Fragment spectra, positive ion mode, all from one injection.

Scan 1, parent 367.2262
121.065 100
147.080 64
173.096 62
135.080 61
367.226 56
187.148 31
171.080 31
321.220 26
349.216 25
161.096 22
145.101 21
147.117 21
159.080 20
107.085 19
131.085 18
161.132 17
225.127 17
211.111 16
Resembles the [M+H]+ spectrum of 17alpha-Ethinylestradiol-3-methylether (C#CC1(O)CCC2C3CCc4cc(OC)ccc4C3CCC21C, m/z 311.2006); the precursor differs by +C3H4O. So [M+H]+ of C24H30O3. The link is tentative. It comes off at 295 s.
Assigned peaks: 367.226 = C24H31O3+ precursor | 349.216 = C24H29O2+ loss of H2O | 225.127 = C16H17O+ | 211.111 = C15H15O+ | 173.096 = C12H13O+ | 171.080 = C12H11O+ | 161.096 = C11H13O+ | 159.080 = C11H11O+ | 147.117 = C11H15+ | 147.080 = C10H11O+ | 145.101 = C11H13+ | 135.080 = C9H11O+ | 131.085 = C10H11+ | 121.065 = C8H9O+ | 107.085 = C8H11+

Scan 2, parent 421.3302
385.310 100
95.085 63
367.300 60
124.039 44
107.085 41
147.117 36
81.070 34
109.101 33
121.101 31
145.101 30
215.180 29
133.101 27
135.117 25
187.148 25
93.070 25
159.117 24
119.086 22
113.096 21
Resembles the [M+H-H2O]+ spectrum of a known compound (CC1CCC2(CO)C(C(=O)O)=CCCC2C1(C)CCC(CO)CCO, m/z 337.2373); the precursor differs by +C6H12. That gives C26H45O4+. The formula is firmer than the structure. It comes off at 295 s.
Assigned peaks: 385.310 = C26H41O2+ loss of 2 H2O | 367.300 = C26H39O+ loss of 3 H2O | 215.180 = C16H23+ | 187.148 = C14H19+ | 159.117 = C12H15+ | 147.117 = C11H15+ | 145.101 = C11H13+ | 135.117 = C10H15+ | 121.101 = C9H13+ | 119.086 = C9H11+ | 109.101 = C8H13+ | 107.085 = C8H11+ | 95.085 = C7H11+ | 93.070 = C7H9+ | 81.070 = C6H9+

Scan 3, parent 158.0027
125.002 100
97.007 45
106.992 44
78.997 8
Not annotated. It comes off at 298 s.

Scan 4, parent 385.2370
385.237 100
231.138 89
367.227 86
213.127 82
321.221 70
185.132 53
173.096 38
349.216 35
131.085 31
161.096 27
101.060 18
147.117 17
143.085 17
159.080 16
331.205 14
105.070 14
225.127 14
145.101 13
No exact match. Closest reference: Canrenoic acid, CC12CCC(=O)C=C1C=CC1C2CCC2(C)C1CCC2(O)CCC(=O)O ([M+H]+ 359.2217), shifted by +26.0157 (+C2H2). That gives C24H32O4 ([M+H]+). Treat the relationship as a lead only. It comes off at 299 s.
Assigned peaks: 385.237 = C24H33O4+ precursor | 367.227 = C24H31O3+ loss of H2O | 349.216 = C24H29O2+ loss of 2 H2O | 331.205 = C24H27O+ loss of 3 H2O | 321.221 = C23H29O+ loss of CH2O2 + H2O | 231.138 = C15H19O2+ | 225.127 = C16H17O+ | 213.127 = C15H17O+ | 185.132 = C14H17+ | 173.096 = C12H13O+ | 161.096 = C11H13O+ | 159.080 = C11H11O+ | 147.117 = C11H15+ | 145.101 = C11H13+ | 143.085 = C11H11+ | 131.085 = C10H11+ | 105.070 = C8H9+

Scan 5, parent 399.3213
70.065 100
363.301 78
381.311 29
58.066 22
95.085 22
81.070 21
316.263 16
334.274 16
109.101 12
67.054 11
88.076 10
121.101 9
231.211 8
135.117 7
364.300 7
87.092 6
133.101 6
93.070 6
C22H43N2O4+; most likely C22H42N2O4 as [M+H]+. No structure assigned. (p = 0.92). It comes off at 299 s.
Assigned peaks: 381.311 = C22H41N2O3+ loss of H2O | 363.301 = C22H39N2O2+ loss of 2 H2O | 334.274 = C21H36NO2+ loss of CH7NO2 | 316.263 = C21H34NO+ loss of CH9NO3 | 135.117 = C10H15+ | 121.101 = C9H13+ | 109.101 = C8H13+ | 95.085 = C7H11+ | 93.070 = C7H9+ | 88.076 = C4H10NO+ | 87.092 = C4H11N2+ | 81.070 = C6H9+ | 70.065 = C4H8N+ | 67.054 = C5H7+ | 58.066 = C3H8N+

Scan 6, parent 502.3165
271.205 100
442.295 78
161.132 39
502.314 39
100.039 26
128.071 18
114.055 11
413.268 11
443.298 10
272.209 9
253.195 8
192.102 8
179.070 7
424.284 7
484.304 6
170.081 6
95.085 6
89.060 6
The ion is C29H44NO6+. (p = 0.99). It comes off at 306 s.
Assigned peaks: 502.314 = C29H44NO6+ precursor | 484.304 = C29H42NO5+ loss of H2O | 442.295 = C27H40NO4+ loss of C2H4O2 | 424.284 = C27H38NO3+ loss of C2H6O3 | 413.268 = C26H37O4+ loss of C3H7NO2 | 271.205 = C19H27O+ | 253.195 = C19H25+ | 192.102 = C11H14NO2+ | 179.070 = C10H11O3+ | 170.081 = C8H12NO3+ | 161.132 = C12H17+ | 128.071 = C6H10NO2+ | 114.055 = C5H8NO2+ | 100.039 = C4H6NO2+ | 95.085 = C7H11+

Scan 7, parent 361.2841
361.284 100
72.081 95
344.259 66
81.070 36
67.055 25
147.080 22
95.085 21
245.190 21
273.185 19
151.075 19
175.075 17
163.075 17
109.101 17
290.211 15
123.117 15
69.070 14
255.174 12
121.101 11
Ion formula probably C22H37N2O2+. (p = 0.52). It comes off at 307 s.
Assigned peaks: 361.284 = C22H37N2O2+ precursor | 344.259 = C22H34NO2+ loss of NH3 | 290.211 = C18H28NO2+ loss of C4H9N | 273.185 = C18H25O2+ loss of C4H12N2 | 245.190 = C17H25O+ | 175.075 = C11H11O2+ | 163.075 = C10H11O2+ | 151.075 = C9H11O2+ | 147.080 = C10H11O+ | 123.117 = C9H15+ | 121.101 = C9H13+ | 109.101 = C8H13+ | 95.085 = C7H11+ | 81.070 = C6H9+ | 72.081 = C4H10N+ | 69.070 = C5H9+ | 67.055 = C5H7+

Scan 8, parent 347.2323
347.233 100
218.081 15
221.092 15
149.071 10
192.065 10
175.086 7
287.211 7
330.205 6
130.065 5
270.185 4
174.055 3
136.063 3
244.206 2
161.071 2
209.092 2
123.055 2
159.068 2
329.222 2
C20H31N2O3+; most likely C20H30N2O3 as [M+H]+. No structure assigned. (p = 0.90). It comes off at 312 s.
Assigned peaks: 347.233 = C20H31N2O3+ precursor | 330.205 = C20H28NO3+ loss of NH3 | 329.222 = C20H29N2O2+ loss of H2O | 287.211 = C18H27N2O+ loss of C2H4O2 | 270.185 = C18H24NO+ loss of C2H7NO2 | 244.206 = C17H26N+ | 221.092 = C11H13N2O3+ | 218.081 = C12H12NO3+ | 209.092 = C10H13N2O3+ | 192.065 = C10H10NO3+ | 175.086 = C10H11N2O+ | 174.055 = C10H8NO2+ | 161.071 = C9H9N2O+ | 159.068 = C10H9NO+• | 149.071 = C8H9N2O+ | 136.063 = C7H8N2O+• | 130.065 = C9H8N+ | 123.055 = C6H7N2O+

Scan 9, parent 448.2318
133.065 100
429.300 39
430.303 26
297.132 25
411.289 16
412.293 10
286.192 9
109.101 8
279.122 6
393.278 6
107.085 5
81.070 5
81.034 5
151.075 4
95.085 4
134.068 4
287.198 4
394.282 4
C24H34NO7+; most likely C24H30O7 as [M+NH4]+. No structure assigned. (p = 0.96). It comes off at 313 s.
Assigned peaks: 297.132 = C15H21O6+ | 279.122 = C15H19O5+ | 151.075 = C9H11O2+ | 133.065 = C9H9O+ | 109.101 = C8H13+ | 107.085 = C8H11+ | 95.085 = C7H11+ | 81.070 = C6H9+ | 81.034 = C5H5O+

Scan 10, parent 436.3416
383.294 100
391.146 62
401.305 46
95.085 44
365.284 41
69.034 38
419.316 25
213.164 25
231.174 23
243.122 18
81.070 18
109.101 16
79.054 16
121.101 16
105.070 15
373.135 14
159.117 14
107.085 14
C26H46NO4+; most likely C26H42O4 as [M+NH4]+. No structure assigned. (p = 0.96). It comes off at 314 s.
Assigned peaks: 419.316 = C26H43O4+ loss of NH3 | 401.305 = C26H41O3+ loss of H2O + NH3 | 383.294 = C26H39O2+ loss of 2 H2O + NH3 | 365.284 = C26H37O+ loss of H9NO3 | 231.174 = C16H23O+ | 213.164 = C16H21+ | 159.117 = C12H15+ | 121.101 = C9H13+ | 109.101 = C8H13+ | 107.085 = C8H11+ | 105.070 = C8H9+ | 95.085 = C7H11+ | 81.070 = C6H9+ | 79.054 = C6H7+ | 69.034 = C4H5O+
Ranked candidates for C26H42O4 [M+NH4]+: CC12CC(CCCCCCC(=O)O)C3C(CCC4CC(=O)CCC43C)C1CCC2O (7%) | CCC1C(=O)C2C3CCC(C(C)CCC(=O)O)C3(C)CCC2C2(C)CCC(O)CC12 (6%) | 10-[2-(9-carboxynonyl)phenyl]decanoic acid, O=C(O)CCCCCCCCCc1ccccc1CCCCCCCCCC(=O)O (5%) | other (82%)

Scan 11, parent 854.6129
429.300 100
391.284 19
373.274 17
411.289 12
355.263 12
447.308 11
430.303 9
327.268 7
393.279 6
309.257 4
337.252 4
Unknown. It comes off at 314 s.

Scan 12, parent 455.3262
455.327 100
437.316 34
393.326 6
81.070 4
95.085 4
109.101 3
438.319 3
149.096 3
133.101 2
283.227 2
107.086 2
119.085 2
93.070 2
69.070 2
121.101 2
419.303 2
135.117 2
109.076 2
The ion is C28H43N2O3+. (p = 1.00). It comes off at 317 s.
Assigned peaks: 455.327 = C28H43N2O3+ precursor | 437.316 = C28H41N2O2+ loss of H2O | 419.303 = C28H39N2O+ loss of 2 H2O | 393.326 = C27H41N2+ loss of CH2O3 | 283.227 = C17H31O3+ | 149.096 = C10H13O+ | 135.117 = C10H15+ | 121.101 = C9H13+ | 119.085 = C9H11+ | 109.101 = C8H13+ | 109.076 = C6H9N2+ | 107.086 = C8H11+ | 95.085 = C7H11+ | 93.070 = C7H9+ | 81.070 = C6H9+ | 69.070 = C5H9+

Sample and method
Species: Homo sapiens
MS platform: Q Exactive
Study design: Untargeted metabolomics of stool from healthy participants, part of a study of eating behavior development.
Material: stool
Clinical group: healthy
Method: C18 RP-UHPLC, Q Exactive, positive mode
Extract: ethanol-water (9:1)
Data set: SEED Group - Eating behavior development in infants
Keywords: Metabolomics
Accession: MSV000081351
